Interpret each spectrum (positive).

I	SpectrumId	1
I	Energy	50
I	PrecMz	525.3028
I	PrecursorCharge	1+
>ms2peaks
70.0650(1.000) (C4H8N+)
127.0866(0.260) (C6H11N2O+)
155.0811(0.201) (C7H11N2O2+)
169.1335(0.148) (C9H17N2O+)
72.0808(0.075) (C4H10N+)
254.1501(0.060) (C12H20N3O3+)
215.1397(0.056) (C10H19N2O3+)
197.1284(0.056) (C10H17N2O2+)
272.1613(0.044)
329.1839(0.036)
226.1550(0.030)
167.0821(0.028)
175.1063(0.021)
434.8218(0.021)
357.7546(0.020)
383.1654(0.020)
//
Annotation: C24H41N6O7+; most likely C24H40N6O7 as [M+H]+. No structure assigned. Class: Polypeptides. Estimated probability 0.98. tR 5.5 min.
Ranked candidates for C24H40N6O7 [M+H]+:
- CC(C)C(NC(=O)C1CCCN1C(=O)CNC(=O)C(NC(=O)C1CCCN1C(=O)CN)C(C)C)C(=O)O (in silico): 0.18
- not listed: 0.82

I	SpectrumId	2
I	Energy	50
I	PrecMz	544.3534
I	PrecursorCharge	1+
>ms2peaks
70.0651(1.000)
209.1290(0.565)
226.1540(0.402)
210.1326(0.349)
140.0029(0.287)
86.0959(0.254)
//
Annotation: No annotation. tR 5.5 min.

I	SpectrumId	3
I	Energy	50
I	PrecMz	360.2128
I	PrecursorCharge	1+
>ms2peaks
86.0963(1.000) (C5H12N+)
201.1232(0.330) (C9H17N2O3+)
72.0807(0.084) (C4H10N+)
74.0236(0.077) (C2H4NO2+)
155.1182(0.035)
84.0443(0.033)
70.0287(0.028)
69.0697(0.026)
184.0965(0.025)
183.1124(0.024)
132.1017(0.023)
//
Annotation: C16H30N3O6+; most likely C16H29N3O6 as [M+H]+. No structure assigned. Estimated probability 1.00. tR 5.5 min.

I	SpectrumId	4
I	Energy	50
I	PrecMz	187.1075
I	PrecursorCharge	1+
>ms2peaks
72.0807(1.000) (C4H10N+)
60.0443(0.487) (C2H6NO+)
159.1128(0.204) (C7H15N2O2+)
70.0649(0.202) (C4H8N+)
55.0542(0.116) (C4H7+)
87.0548(0.093) (C3H7N2O+)
114.0914(0.091) (C6H12NO+)
86.0964(0.046) (C5H12N+)
74.0596(0.029)
//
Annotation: The ion is C8H15N2O3+. Class: Carboxylic acids and derivatives. May be an in-source fragment. Estimated probability 1.00. tR 5.5 min.

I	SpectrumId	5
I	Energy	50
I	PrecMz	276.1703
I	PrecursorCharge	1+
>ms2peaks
91.0542(1.000) (C7H7+)
84.0807(0.967) (C5H10N+)
259.1438(0.926) (C15H19N2O2+)
120.0809(0.750) (C8H10N+)
175.0866(0.361) (C10H11N2O+)
231.1493(0.265) (C14H19N2O+)
112.0759(0.172) (C6H10NO+)
186.1282(0.171) (C13H16N+)
85.0842(0.120)
276.1715(0.117) (C15H22N3O2+ precursor)
113.0347(0.107) (C4H5N2O2+)
129.1028(0.093) (C6H13N2O+)
203.0812(0.087) (C11H11N2O2+)
67.0544(0.082) (C5H7+)
130.0653(0.060) (C9H8N+)
56.0495(0.048) (C3H6N+)
147.0905(0.047)
136.9975(0.042)
//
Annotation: C15H22N3O2+; most likely C15H21N3O2 as [M+H]+. No structure assigned. Estimated probability 0.97. tR 5.5 min.
Ranked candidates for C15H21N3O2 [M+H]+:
- 3-(4-aminobutyl)-6-benzylpiperazine-2,5-dione, NCCCCC1NC(=O)C(Cc2ccccc2)NC1=O: 0.17
- CC(C)(N)CC1NC(=O)C(Cc2ccccc2)NC1=O (in silico): 0.05
- not listed: 0.78

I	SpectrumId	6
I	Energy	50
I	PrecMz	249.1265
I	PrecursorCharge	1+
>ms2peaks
72.0807(1.000) (C4H10N+ valine immonium)
55.0542(0.154) (C4H7+)
150.0583(0.072) (C5H12NO2S+)
104.0528(0.048) (C4H10NS+)
56.0494(0.041) (C3H6N+)
133.0317(0.035) (C5H9O2S+)
70.0649(0.022) (C4H8N+)
61.0104(0.022)
//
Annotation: C10H20N2O3S, [M+H]+, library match (level 2). SMILES CSCCC(NC(=O)C(N)C(C)C)C(=O)O. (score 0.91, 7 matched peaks). tR 5.5 min.

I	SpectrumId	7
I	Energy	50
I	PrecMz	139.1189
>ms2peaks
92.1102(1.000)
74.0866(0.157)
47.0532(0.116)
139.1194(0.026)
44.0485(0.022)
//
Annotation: Not annotated. tR 5.5 min.

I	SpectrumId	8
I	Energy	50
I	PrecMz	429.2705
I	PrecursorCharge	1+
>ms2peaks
70.0651(1.000) (C4H8N+)
86.0962(0.202) (C5H12N+)
72.0810(0.160) (C4H10N+)
183.1494(0.141) (C10H19N2O+)
211.1453(0.113)
169.1346(0.085)
84.0808(0.081) (C5H10N+)
197.1287(0.077) (C10H17N2O2+)
366.1868(0.033)
212.0764(0.030)
//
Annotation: C20H37N4O6+; most likely C20H36N4O6 as [M+H]+. No structure assigned. Class: Polypeptides. Estimated probability 0.93. tR 5.5 min.

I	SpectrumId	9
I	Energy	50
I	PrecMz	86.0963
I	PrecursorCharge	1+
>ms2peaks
86.0963(1.000) (C5H12N+ precursor)
44.0494(0.865) (C2H6N+)
69.0698(0.687) (C5H9+)
41.0385(0.256) (C3H5+)
57.0572(0.125)
58.0651(0.064) (C3H8N+)
43.0541(0.044) (C3H7+)
56.0495(0.032)
42.0337(0.018)
//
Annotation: The ion is C5H12N+. Estimated probability 1.00. tR 5.5 min.

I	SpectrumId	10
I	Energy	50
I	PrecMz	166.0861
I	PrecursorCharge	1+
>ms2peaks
120.0807(1.000) (C8H10N+)
103.0541(0.122) (C8H7+)
93.0698(0.031) (C7H9+)
107.0490(0.029) (C7H7O+)
131.0485(0.022) (C9H7O+)
//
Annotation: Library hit: Phenylalanine; C9H11NO2; [M+H]+; c1cccc(CC(N)C(=O)O)c1. tR 5.5 min.

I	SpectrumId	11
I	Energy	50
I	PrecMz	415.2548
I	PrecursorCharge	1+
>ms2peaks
70.0651(1.000) (C4H8N+)
72.0807(0.401) (C4H10N+)
169.1336(0.178) (C9H17N2O+)
171.1128(0.161) (C8H15N2O2+)
74.0600(0.128) (C3H8NO+)
199.1078(0.109) (C9H15N2O3+)
197.1284(0.096) (C10H17N2O2+)
314.2083(0.045)
217.1548(0.034)
55.0542(0.031)
298.1761(0.029)
153.1024(0.026)
56.0495(0.022)
127.0864(0.022)
155.0817(0.021)
//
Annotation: C19H35N4O6+; most likely C19H34N4O6 as [M+H]+. No structure assigned. Estimated probability 1.00. tR 5.5 min.
Ranked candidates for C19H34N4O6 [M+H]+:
- CC(C)C(NC(=O)C(NC(=O)C1CCCN1C(=O)C(N)C(C)O)C(C)C)C(=O)O (in silico): 0.21
- not listed: 0.79

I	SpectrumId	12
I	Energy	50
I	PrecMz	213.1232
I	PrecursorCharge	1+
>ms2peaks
70.0650(1.000) (C4H8N+)
213.1241(0.293) (C10H17N2O3+ precursor)
135.0914(0.190) (C8H11N2+)
86.0965(0.169) (C5H12N+)
121.0762(0.167) (C7H9N2+)
72.0808(0.121) (C4H10N+)
116.0707(0.101) (C5H10NO2+)
195.1129(0.066) (C10H15N2O2+)
196.1165(0.054)
177.1023(0.052) (C10H13N2O+)
149.1074(0.046) (C9H13N2+)
58.0651(0.037)
140.0531(0.035)
71.0059(0.031)
111.0551(0.030)
167.1174(0.029)
139.1224(0.028)
114.0555(0.027)
//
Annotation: The ion is C10H17N2O3+. Class: Carboxylic acids and derivatives. May be an in-source fragment. Estimated probability 1.00. tR 5.5 min.

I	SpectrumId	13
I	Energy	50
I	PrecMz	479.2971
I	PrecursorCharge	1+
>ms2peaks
110.0712(1.000) (C5H8N3+)
223.1554(0.387) (C11H19N4O+)
178.1339(0.324) (C10H16N3+)
70.0651(0.316) (C4H8N+)
251.1503(0.192) (C12H19N4O2+)
95.0603(0.132) (C5H7N2+)
229.1548(0.099) (C11H21N2O3+)
86.0965(0.052) (C5H12N+)
83.0601(0.051) (C4H7N2+)
93.0445(0.040)
206.1286(0.039)
138.0661(0.033)
84.0807(0.022)
//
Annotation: The ion is C23H39N6O5+. Class: Polypeptides. Estimated probability 1.00. tR 5.5 min.

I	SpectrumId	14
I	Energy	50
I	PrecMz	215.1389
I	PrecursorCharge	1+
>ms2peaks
70.0650(1.000) (C4H8N+ pyrrolinium (proline/pyrrolidine immonium))
72.0807(0.083) (C4H10N+ valine immonium)
116.0706(0.078) (C5H10NO2+)
215.1386(0.042) (C10H19N2O3+ precursor)
//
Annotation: Putatively H-Pro-Val-OH (C10H18N2O3, [M+H]+): CC(C)C(NC(=O)C1CCCN1)C(=O)O. Compound class: Organic acids and derivatives / Carboxylic acids and derivatives. tR 5.5 min.

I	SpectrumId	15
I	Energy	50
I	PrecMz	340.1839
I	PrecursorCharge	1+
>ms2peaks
227.1003(1.000) (C8H16N2NaO4+)
340.1845(0.861) (C14H27N3NaO5+ precursor)
128.0320(0.261) (C3H7NNaO3+)
241.1155(0.197) (C9H18N2NaO4+)
197.0896(0.098) (C7H14N2NaO3+)
310.1732(0.088) (C13H25N3NaO4+)
154.0840(0.084) (C6H13NNaO2+)
181.0948(0.067) (C7H14N2NaO2+)
82.0267(0.044) (C2H5NNaO+)
209.0888(0.034)
165.1560(0.021)
//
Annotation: C14H27N3NaO5+; most likely C14H27N3O5 as [M+Na]+. No structure assigned. Estimated probability 1.00. tR 5.5 min.
Ranked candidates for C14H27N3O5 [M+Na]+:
- Val-Ser-Leu, CC(C)CC(NC(=O)C(CO)NC(=O)C(N)C(C)C)C(=O)O: 0.13
- Val-Ser-Ile, CCC(C)C(NC(=O)C(CO)NC(=O)C(N)C(C)C)C(=O)O: 0.05
- Ser-Val-Leu, CC(C)CC(NC(=O)C(NC(=O)C(N)CO)C(C)C)C(=O)O: 0.04
- not listed: 0.78

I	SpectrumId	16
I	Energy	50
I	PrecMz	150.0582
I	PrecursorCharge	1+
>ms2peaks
56.0494(1.000) (C3H6N+)
61.0106(0.733) (C2H5S+)
104.0527(0.331) (C4H10NS+)
133.0316(0.208) (C5H9O2S+)
87.0263(0.126) (C4H7S+)
102.0550(0.125) (C4H8NO2+)
74.0602(0.045) (C3H8NO+)
45.0146(0.035)
//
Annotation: Neutral formula C5H11NO2S ([M+H]+); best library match Methionine, SMILES C(=O)(O)C(N)CCSC. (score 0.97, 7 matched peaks). tR 5.5 min.

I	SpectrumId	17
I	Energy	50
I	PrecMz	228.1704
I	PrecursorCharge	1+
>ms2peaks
211.1442(1.000) (C11H19N2O2+)
127.0865(0.523) (C6H11N2O+)
84.0807(0.462) (C5H10N+)
72.0807(0.417) (C4H10N+)
99.0917(0.311) (C5H11N2+)
183.1493(0.287) (C10H19N2O+)
228.1709(0.232) (C11H22N3O2+ precursor)
85.0396(0.183) (C3H5N2O+)
112.0757(0.169) (C6H10NO+)
138.1278(0.153) (C9H16N+)
82.0651(0.113) (C5H8N+)
113.0346(0.072) (C4H5N2O2+)
55.0542(0.047) (C4H7+)
156.0891(0.044)
166.1228(0.041) (C10H16NO+)
67.0544(0.037)
129.1020(0.036)
69.0699(0.032)
//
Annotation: The ion is C11H22N3O2+. Class: Carboxylic acids and derivatives. Estimated probability 0.97. tR 5.5 min.

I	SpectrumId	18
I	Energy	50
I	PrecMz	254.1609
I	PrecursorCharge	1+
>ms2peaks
195.1127(1.000) (C10H15N2O2+)
194.1287(0.504) (C10H16N3O+)
167.1179(0.484) (C9H15N2O+)
254.1611(0.479) (C11H20N5O2+ precursor)
70.0650(0.344) (C4H8N+)
98.0600(0.338) (C5H8NO+)
125.0708(0.286) (C6H9N2O+)
166.1338(0.083) (C9H16N3+)
97.0759(0.069) (C5H9N2+)
237.1357(0.052)
122.0966(0.049) (C8H12N+)
220.1079(0.043)
112.0867(0.026)
82.0650(0.021)
//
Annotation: The ion is C11H20N5O2+. Class: Carboxylic acids and derivatives. Estimated probability 1.00. tR 5.5 min.

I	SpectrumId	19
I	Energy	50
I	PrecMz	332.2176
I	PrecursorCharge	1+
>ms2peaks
91.0541(1.000) (C7H7+)
58.0650(0.366) (C3H8N+)
86.0964(0.329) (C5H12N+)
240.2684(0.236)
72.0807(0.070) (C4H10N+)
74.0598(0.055) (C3H8NO+)
187.1444(0.036)
219.1335(0.033)
173.1282(0.033)
60.0442(0.027)
69.0696(0.027)
//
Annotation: C15H30N3O5+; most likely C15H29N3O5 as [M+H]+. No structure assigned. Estimated probability 0.98. tR 5.6 min.
Ranked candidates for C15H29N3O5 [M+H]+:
- Ile-Thr-Val, CCC(C)C(N)C(=O)NC(C(=O)NC(C(=O)O)C(C)C)C(C)O: 0.50
- Leu-Thr-Val, CC(C)CC(N)C(=O)NC(C(=O)NC(C(=O)O)C(C)C)C(C)O: 0.08
- not listed: 0.42

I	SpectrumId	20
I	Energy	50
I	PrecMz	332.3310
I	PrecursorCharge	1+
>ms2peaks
91.0542(1.000) (C7H7+)
58.0651(0.407) (C3H8N+)
332.3311(0.397) (C23H42N+ precursor)
86.0964(0.272) (C5H12N+)
240.2683(0.201) (C16H34N+)
72.0807(0.062) (C4H10N+)
74.0600(0.058)
187.1442(0.027)
69.0698(0.027)
//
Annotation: The ion is C23H42N+. Class: Benzene and substituted derivatives. Estimated probability 1.00. tR 5.5 min.

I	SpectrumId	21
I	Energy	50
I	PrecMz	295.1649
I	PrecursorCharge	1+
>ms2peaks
86.0963(1.000) (C5H12N+)
136.0755(0.167) (C8H10NO+)
95.0602(0.067)
165.0544(0.065) (C9H9O3+)
110.0712(0.059)
138.1028(0.044)
182.0797(0.043)
112.1117(0.041)
119.0491(0.040) (C8H7O+)
123.0440(0.039) (C7H7O2+)
91.0545(0.034) (C7H7+)
56.0494(0.024)
//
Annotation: Level 2: Ile-Tyr | C15H22N2O4 | [M+H]+ | OC(=O)C(Cc1ccc(O)cc1)NC(=O)C(N)C(C)CC Isomers are not excluded. (Carboxylic acids and derivatives). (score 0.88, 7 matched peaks). tR 5.5 min.

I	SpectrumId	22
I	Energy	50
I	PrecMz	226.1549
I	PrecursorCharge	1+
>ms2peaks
209.1284(1.000) (C11H17N2O2+)
125.0708(0.589) (C6H9N2O+)
70.0650(0.371) (C4H8N+)
84.0807(0.247) (C5H10N+)
226.1550(0.211) (C11H20N3O2+ precursor)
154.0735(0.140) (C7H10N2O2+•)
181.1335(0.089) (C10H17N2O+)
112.0754(0.041) (C6H10NO+)
98.0600(0.026)
153.0653(0.023)
//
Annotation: The ion is C11H20N3O2+. Class: Carboxylic acids and derivatives. Estimated probability 0.99. tR 5.5 min.

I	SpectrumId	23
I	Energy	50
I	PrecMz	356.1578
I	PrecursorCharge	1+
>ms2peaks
86.0965(1.000) (C5H12N+)
356.1577(0.356) (C14H27KN3O5+ precursor)
197.1282(0.309) (C10H17N2O2+)
265.9705(0.287)
//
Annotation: C14H27KN3O5+; most likely C14H27N3O5 as [M+K]+. No structure assigned. This ion alone may not settle the call. Estimated probability 0.90. tR 5.5 min.

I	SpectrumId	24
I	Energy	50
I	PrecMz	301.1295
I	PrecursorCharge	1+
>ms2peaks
110.0713(1.000) (C5H8N3+)
228.1132(0.224) (C13H14N3O+)
301.1295(0.213) (C15H17N4O3+ precursor)
136.0757(0.210) (C8H10NO+)
82.0527(0.198)
72.0804(0.117) (C4H10N+)
91.0540(0.111) (C7H7+)
83.0605(0.102) (C4H7N2+)
166.0612(0.101) (C7H8N3O2+)
81.0446(0.095) (C4H5N2+)
146.0585(0.065)
101.0559(0.065)
190.0939(0.061)
//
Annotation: C15H17N4O3+; most likely C15H16N4O3 as [M+H]+. No structure assigned. Class: Carboxylic acids and derivatives. Estimated probability 0.90. tR 5.5 min.
Ranked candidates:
- O=C1NC(Cc2cnc[nH]2)C(=O)NC1Cc1ccc(O)cc1 as [M+H]+ (in silico): 0.19
- YH dipeptide, NC(Cc1ccc(O)cc1)C(=O)NC(Cc1cnc[nH]1)C(=O)O as [M+H-H2O]+: 0.05
- not listed: 0.76

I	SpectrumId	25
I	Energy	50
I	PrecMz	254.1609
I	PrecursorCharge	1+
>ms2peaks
195.1128(1.000) (C10H15N2O2+)
167.1177(0.403) (C9H15N2O+)
194.1287(0.359) (C10H16N3O+)
254.1613(0.328) (C11H20N5O2+ precursor)
70.0650(0.312) (C4H8N+)
98.0600(0.278) (C5H8NO+)
125.0708(0.273) (C6H9N2O+)
166.1335(0.061) (C9H16N3+)
97.0759(0.053) (C5H9N2+)
122.0962(0.047) (C8H12N+)
220.1080(0.035)
237.1345(0.030)
//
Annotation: The ion is C11H20N5O2+. Class: Carboxylic acids and derivatives. Estimated probability 1.00. tR 5.5 min.

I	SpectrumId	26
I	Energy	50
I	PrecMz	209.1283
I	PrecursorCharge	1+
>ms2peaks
125.0708(1.000) (C6H9N2O+)
70.0650(0.987) (C4H8N+)
209.1282(0.985) (C11H17N2O2+ precursor)
84.0807(0.400) (C5H10N+)
154.0736(0.318) (C7H10N2O2+•)
181.1331(0.131) (C10H17N2O+)
110.0711(0.095)
112.0757(0.069) (C6H10NO+)
98.0600(0.065) (C5H8NO+)
153.0658(0.053) (C7H9N2O2+)
67.0542(0.034)
136.1119(0.032)
82.0525(0.030)
97.0759(0.029)
136.0872(0.028)
//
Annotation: The ion is C11H17N2O2+. Class: Carboxylic acids and derivatives. May be an in-source fragment. Estimated probability 0.99. tR 5.5 min.

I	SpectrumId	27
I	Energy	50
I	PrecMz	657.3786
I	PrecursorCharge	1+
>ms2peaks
340.1839(1.000) (C14H27N3NaO5+)
227.1003(0.330) (C8H16N2NaO4+)
128.0326(0.071)
154.0845(0.056) (C6H13NNaO2+)
70.0649(0.052) (C4H8N+)
114.9928(0.043)
136.0772(0.042)
//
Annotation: The ion is C28H54N6NaO10+. Estimated probability 0.98. tR 5.5 min.

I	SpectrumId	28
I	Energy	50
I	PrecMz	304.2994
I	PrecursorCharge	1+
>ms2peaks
91.0542(1.000) (C7H7+)
304.2997(0.340) (C21H38N+ precursor)
58.0650(0.333) (C3H8N+)
212.2370(0.205) (C14H30N+)
72.0807(0.148) (C4H10N+)
188.0700(0.109)
146.0604(0.038)
245.1299(0.038)
98.0599(0.028)
187.1450(0.026)
70.0652(0.025)
217.1337(0.022)
55.0542(0.021)
//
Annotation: [M]+ of C21H38N: Benzododecinium, CCCCCCCCCCCC[N+](C)(C)Cc1ccccc1, or an isomer much like it. Class: Benzene and substituted derivatives. Estimated probability 0.95. tR 5.5 min.
Ranked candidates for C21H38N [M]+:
- Benzododecinium, CCCCCCCCCCCC[N+](C)(C)Cc1ccccc1: 0.95
- not listed: 0.05

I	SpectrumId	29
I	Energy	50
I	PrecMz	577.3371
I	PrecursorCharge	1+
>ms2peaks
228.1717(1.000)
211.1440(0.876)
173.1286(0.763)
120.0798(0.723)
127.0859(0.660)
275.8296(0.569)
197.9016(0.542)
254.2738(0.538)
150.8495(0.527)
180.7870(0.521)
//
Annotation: Unknown. tR 5.5 min.

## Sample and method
Source: Escherichia coli
Mass spectrometer: Thermo Orbitrap Exploris 240
Dose: 4x MIC
Strain: clinical isolate
Time: 4 h
Material: culture supernatant
Data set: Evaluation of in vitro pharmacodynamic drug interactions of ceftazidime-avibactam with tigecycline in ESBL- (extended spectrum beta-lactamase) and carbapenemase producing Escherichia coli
